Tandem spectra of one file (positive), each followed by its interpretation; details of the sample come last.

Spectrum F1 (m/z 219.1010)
95.012 (1, C5H3O2+), 131.085 (1, C10H11+), 133.064 (1, C9H9O+), 144.056 (1, C10H8O+•), 145.065 (1, C10H9O+), 145.100 (1, C11H13+), 149.060 (1, C9H9O2+), 155.085 (1, C12H11+), 157.064 (2, C11H9O+), 159.080 (7, C11H11O+), 159.116 (2), 161.059 (1, C10H9O2+), 161.096 (1, C11H13O+), 165.070 (1, C13H9+), 168.057 (1, C12H8O+•), 173.096 (1, C12H13O+), 173.132 (1), 177.090 (1, C11H13O2+), 177.127 (1), 183.080 (6, C13H11O+), 187.075 (1, C12H11O2+), 191.070 (1, C11H11O3+), 191.106 (1, C12H15O2+), 191.142 (1), 201.054 (1), 201.090 (4, C13H13O2+), 201.127 (1), 204.078 (1, C12H12O3+•), 219.102 (100, precursor)
-> Ion C13H15O3+, likely [M+H]+ of C13H14O3; structure open. Confidence 0.85. tR 5.2 min.
Structure candidates for C13H14O3 [M+H]+, most likely first: Bitalin a, C=C(CO)C1Cc2cc(C(C)=O)ccc2O1, p=14%; other, p=86%

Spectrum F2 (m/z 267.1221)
177.054 (3, C10H9O3+), 179.070 (1), 189.090 (1), 195.065 (65, C10H11O4+), 196.068 (1), 197.080 (7, C10H13O4+), 203.106 (1), 207.101 (3), 207.137 (1), 221.059 (1), 221.116 (3), 231.101 (1), 231.136 (1), 239.070 (1), 249.112 (12, C14H17O4+), 249.145 (2), 249.196 (1), 267.122 (100, precursor)
-> The ion is C14H19O5+. Confidence 1.00. tR 5.2 min.

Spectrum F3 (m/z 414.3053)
59.047 (13), 59.050 (35, C3H7O+), 67.079 (4), 89.059 (49, C4H9O2+), 99.044 (3), 101.059 (13, C5H9O2+), 103.075 (100, C5H11O2+), 107.070 (5, C4H11O3+), 115.075 (10, C6H11O2+), 117.091 (32, C6H13O2+), 121.086 (7, C5H13O3+), 134.015 (3), 135.080 (6, C9H11O+), 137.060 (8, C8H9O2+), 145.085 (6, C7H13O3+), 147.101 (43, C7H15O3+), 161.060 (4), 161.117 (25, C8H17O3+), 165.114 (5), 167.071 (5, C9H11O3+), 172.134 (5), 173.978 (3), 175.133 (6, C9H19O3+), 193.050 (4), 205.143 (13, C10H21O4+), 219.160 (6), 223.057 (4), 262.180 (5), 278.174 (4), 292.830 (3), 351.219 (4), 354.095 (5), 360.953 (3), 368.080 (3), 396.145 (6), 397.281 (3)
-> Ion C19H44NO8+, likely [M+NH4]+ of C19H40O8; structure open. Class: Organooxygen compounds. Confidence 0.96. tR 5.3 min.

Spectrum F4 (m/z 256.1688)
167.085 (100, C13H11+), 228.100 (1), 256.168 (49, precursor)
-> The ion is C17H22NO+. Class: Benzene and substituted derivatives. Confidence 1.00. tR 5.3 min.

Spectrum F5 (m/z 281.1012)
69.034 (3, C4H5O+), 149.059 (1), 167.070 (2, C9H11O3+), 179.070 (1), 193.049 (38, C10H9O4+), 193.083 (2), 194.052 (1), 203.070 (4, C12H11O3+), 203.106 (1), 207.101 (1), 211.060 (10, C10H11O5+), 217.086 (1), 221.080 (10, C12H13O4+), 221.118 (1), 222.084 (1), 223.060 (1), 235.096 (2, C13H15O4+), 235.131 (1), 239.090 (2, C12H15O5+), 245.080 (3, C14H13O4+), 245.115 (1), 245.152 (1), 249.066 (1), 249.111 (1), 249.204 (3), 253.086 (1), 263.091 (30, C14H15O5+), 263.160 (1), 264.094 (1), 281.102 (100, precursor)
-> Ion C14H17O6+, likely [M+H]+ of C14H16O6; structure open. Confidence 0.81. tR 5.4 min.

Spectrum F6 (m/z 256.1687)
167.085 (100, C13H11+), 238.085 (2), 238.157 (1), 256.168 (30, precursor)
-> The ion is C17H22NO+. Class: Benzene and substituted derivatives. Confidence 1.00. tR 5.5 min.

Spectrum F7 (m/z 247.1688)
59.050 (1), 121.101 (1, C9H13+), 133.101 (1, C10H13+), 135.080 (1, C9H11O+), 145.100 (1), 147.080 (2, C10H11O+), 159.080 (1, C11H11O+), 159.116 (1, C12H15+), 173.096 (1, C12H13O+), 173.132 (2, C13H17+), 174.140 (2, C13H18+•), 177.091 (1, C11H13O2+), 187.075 (1), 187.111 (2, C13H15O+), 187.148 (1, C14H19+), 189.127 (14, C13H17O+), 191.106 (1, C12H15O2+), 201.091 (1), 201.127 (1, C14H17O+), 201.163 (1, C15H21+), 203.142 (1, C14H19O+), 204.151 (1), 205.085 (1), 205.122 (2, C13H17O2+), 205.158 (2, C14H21O+), 219.100 (1), 219.135 (1), 229.086 (1), 229.122 (1), 229.158 (15, C16H21O+), 247.168 (100, precursor)
-> The ion is C16H23O2+. Confidence 1.00. tR 5.8 min.

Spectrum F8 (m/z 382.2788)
57.034 (2), 59.047 (6), 59.050 (22, C3H7O+), 87.044 (3), 87.080 (2), 97.064 (13, C6H9O+), 99.080 (3), 101.059 (3), 115.075 (100, C6H11O2+), 117.090 (37, C6H13O2+), 173.116 (4, C9H17O3+), 175.133 (7, C9H19O3+), 182.117 (2), 196.170 (2), 198.185 (2), 212.118 (2), 231.159 (2), 233.174 (2), 336.126 (2), 364.119 (2)
-> Ion C18H40NO7+, likely [M+NH4]+ of C18H36O7; structure open. Class: Organooxygen compounds. Confidence 0.97. tR 5.9 min.
Structure candidates for C18H36O7 [M+NH4]+, most likely first: CC(O)COC(C)COC(C)COC(C)COC(C)COCC1CO1 (in silico), p=7%; CC(O)COC(C)COCC(C)OCC(C)OCC1COC(C)(C)O1, p=4%; CC(=O)COCC(C)OCC(C)OCC(C)OCC(C)OCC(C)O (in silico), p=3%; other, p=86%

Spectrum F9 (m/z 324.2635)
87.080 (1), 96.080 (2), 99.080 (1), 101.060 (1), 113.107 (14, C6H13N2+), 114.091 (100, C6H12NO+), 193.170 (2), 208.180 (16, C12H22N3+), 209.164 (57, C12H21N2O+), 211.180 (3), 212.118 (2), 212.164 (1), 218.096 (1), 226.191 (100, C12H24N3O+), 261.148 (1), 278.117 (1), 292.201 (4), 296.174 (2), 306.077 (1), 306.173 (2), 306.209 (1), 306.252 (4), 324.263 (37, precursor)
-> Ion C18H34N3O2+, likely [M+H]+ of C18H33N3O2; structure open. Confidence 0.76. tR 6.2 min.
Structure candidates for C18H33N3O2 [M+H]+, most likely first: CCCCCC(=O)NCCCCCC(=O)NCCCCCC#N (in silico), p=10%; other, p=90%

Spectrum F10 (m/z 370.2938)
72.080 (12, C4H10N+), 81.070 (1, C6H9+), 98.096 (1, C6H12N+), 123.116 (9, C9H15+), 154.159 (2, C10H20N+), 217.143 (1), 359.999 (1), 370.294 (100, precursor)
-> Formula C21H39NO4, ion [M+H]+. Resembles Methyl 1,2,2,6,6-pentamethyl-4-piperidinyl sebacate (COC(=O)CCCCCCCCC(=O)OC1CC(C)(C)N(C)C(C)(C)C1) but not peak for peak; possibly an isomer. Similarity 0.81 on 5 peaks. tR 6.6 min.

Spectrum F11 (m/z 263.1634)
95.085 (1), 107.085 (1), 119.085 (1), 121.101 (2, C9H13+), 123.080 (2, C8H11O+), 135.080 (1), 137.096 (1), 149.096 (1), 161.096 (2, C11H13O+), 163.075 (2, C10H11O2+), 165.091 (1, C10H13O2+), 175.112 (2, C12H15O+), 177.091 (1), 185.133 (1, C14H17+), 189.091 (2, C12H13O2+), 189.127 (2, C13H17O+), 199.148 (8, C15H19+), 203.071 (1), 203.106 (4, C13H15O2+), 203.143 (3, C14H19O+), 205.122 (1, C13H17O2+), 207.101 (1), 217.121 (3, C14H17O2+), 217.158 (35, C15H21O+), 221.115 (1), 221.151 (2), 227.143 (2, C16H19O+), 231.101 (4), 235.079 (1), 235.130 (1), 235.167 (3), 245.079 (2), 245.117 (4), 245.153 (9, C16H21O2+), 245.185 (1), 263.163 (100, precursor)
-> Ion C16H23O3+, likely [M+H]+ of C16H22O3; structure open. Confidence 0.75. tR 6.6 min.

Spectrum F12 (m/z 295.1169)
85.064 (33, C5H9O+), 193.049 (3), 211.059 (100, C10H11O5+), 212.063 (5), 225.075 (3), 295.118 (15, precursor)
-> Ion C15H19O6+, likely [M+H]+ of C15H18O6; structure open. Confidence 0.92. tR 7.2 min.

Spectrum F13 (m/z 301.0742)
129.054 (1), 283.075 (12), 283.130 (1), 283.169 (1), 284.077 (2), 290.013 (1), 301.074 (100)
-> No confident match or formula. tR 7.4 min.

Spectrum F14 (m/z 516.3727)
73.064 (6, C4H9O+), 85.101 (44, C6H13+), 89.059 (100, C4H9O2+), 107.069 (9, C4H11O3+), 117.090 (9, C6H13O2+), 129.127 (10, C8H17O+), 133.085 (75, C6H13O3+), 173.153 (16, C10H21O2+), 177.112 (19, C8H17O4+)
-> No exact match. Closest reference: Polidocanol, CCCCCCCCCCCCOCCOCCOCCOCCOCCOCCOCCOCCOCCO ([M+NH4]+ 600.4681), shifted by -84.0939 (-C6H12). 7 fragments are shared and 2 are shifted. Likely C24H50O10, observed as [M+NH4]+. The formula is firmer than the structure. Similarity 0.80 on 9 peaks. tR 7.5 min.

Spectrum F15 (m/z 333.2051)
95.085 (1, C7H11+), 107.085 (2, C8H11+), 109.064 (1, C7H9O+), 109.101 (1, C8H13+), 133.101 (2, C10H13+), 137.059 (1, C8H9O2+), 147.116 (1, C11H15+), 151.075 (1, C9H11O2+), 161.096 (1, C11H13O+), 165.090 (1, C10H13O2+), 173.132 (3, C13H17+), 177.090 (2, C11H13O2+), 179.069 (1, C10H11O3+), 199.148 (1, C15H19+), 213.127 (1, C15H17O+), 217.122 (1, C14H17O2+), 217.159 (1, C15H21O+), 227.143 (1, C16H19O+), 241.194 (2, C18H25+), 245.154 (2), 255.138 (1, C17H19O2+), 255.174 (1, C18H23O+), 269.189 (4, C19H25O+), 273.147 (4, C17H21O3+), 273.184 (2, C18H25O2+), 275.163 (2, C17H23O3+), 287.164 (2, C18H23O3+), 287.200 (8, C19H27O2+), 289.179 (1, C18H25O3+), 297.147 (1), 297.184 (2, C20H25O2+), 301.142 (3), 315.159 (3), 315.195 (7, C20H27O3+), 315.231 (2), 333.203 (100, precursor)
-> The ion is C20H29O4+. Confidence 1.00. tR 7.6 min.

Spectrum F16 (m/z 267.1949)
71.050 (2), 81.069 (4, C6H9+), 93.069 (5, C7H9+), 95.049 (10, C6H7O+), 95.085 (5, C7H11+), 97.064 (3, C6H9O+), 105.070 (2, C8H9+), 107.085 (5, C8H11+), 109.101 (3, C8H13+), 119.085 (3, C9H11+), 121.101 (5, C9H13+), 123.080 (2), 123.116 (2), 131.085 (2, C10H11+), 133.101 (4, C10H13+), 135.117 (3, C10H15+), 137.096 (2), 145.101 (2, C11H13+), 147.116 (4, C11H15+), 149.096 (2), 151.112 (2), 161.132 (2), 173.132 (4, C13H17+), 189.163 (3, C14H21+), 203.179 (2), 207.174 (13, C14H23O+), 213.163 (3, C16H21+), 221.190 (3, C15H25O+), 225.127 (3), 225.184 (4, C14H25O2+), 231.174 (3, C16H23O+), 239.106 (2), 239.200 (5, C15H27O2+), 249.151 (3), 249.184 (59, C16H25O2+), 267.195 (100, precursor)
-> The ion is C16H27O3+. Confidence 1.00. tR 7.9 min.

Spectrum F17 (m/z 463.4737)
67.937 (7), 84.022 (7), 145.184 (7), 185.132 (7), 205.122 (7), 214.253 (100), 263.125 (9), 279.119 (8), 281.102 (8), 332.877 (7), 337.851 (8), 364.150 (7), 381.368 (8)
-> No confident match or formula. tR 8.0 min.

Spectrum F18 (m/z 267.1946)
71.049 (3, C4H7O+), 71.085 (3, C5H11+), 81.070 (3, C6H9+), 93.070 (2, C7H9+), 95.085 (5, C7H11+), 97.064 (2, C6H9O+), 99.080 (5, C6H11O+), 107.085 (3, C8H11+), 109.101 (5, C8H13+), 111.080 (3, C7H11O+), 119.085 (4, C9H11+), 121.101 (5, C9H13+), 123.080 (3, C8H11O+), 123.116 (3, C9H15+), 125.096 (3, C8H13O+), 133.101 (6, C10H13+), 135.116 (6, C10H15+), 137.096 (5, C9H13O+), 147.117 (4, C11H15+), 149.096 (2, C10H13O+), 149.132 (4, C11H17+), 151.111 (17, C10H15O+), 161.132 (3, C12H17+), 179.143 (2, C12H19O+), 203.179 (9, C15H23+), 207.138 (3, C13H19O2+), 213.164 (3, C16H21+), 221.189 (5, C15H25O+), 225.127 (3), 231.174 (6, C16H23O+), 239.106 (4), 239.143 (3), 239.200 (17, C15H27O2+), 249.147 (3), 249.184 (29, C16H25O2+), 267.194 (100, precursor)
-> The ion is C16H27O3+. Confidence 1.00. tR 8.3 min.
Structure candidates for C16H26O3 [M+H]+, most likely first: 5-Pentyl-2-furanheptanoic acid, CCCCCc1ccc(CCCCCCC(=O)O)o1, p=10%; 3,4-Dimethyl-5-propyl-2-furanheptanoic acid, CCCc1oc(CCCCCCC(=O)O)c(C)c1C, p=3%; other, p=87%

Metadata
Source given for the study: environmental samples
MS platform: LTQ Orbitrap Elite
Sample metadata: material: sea spray aerosol on filter
Project: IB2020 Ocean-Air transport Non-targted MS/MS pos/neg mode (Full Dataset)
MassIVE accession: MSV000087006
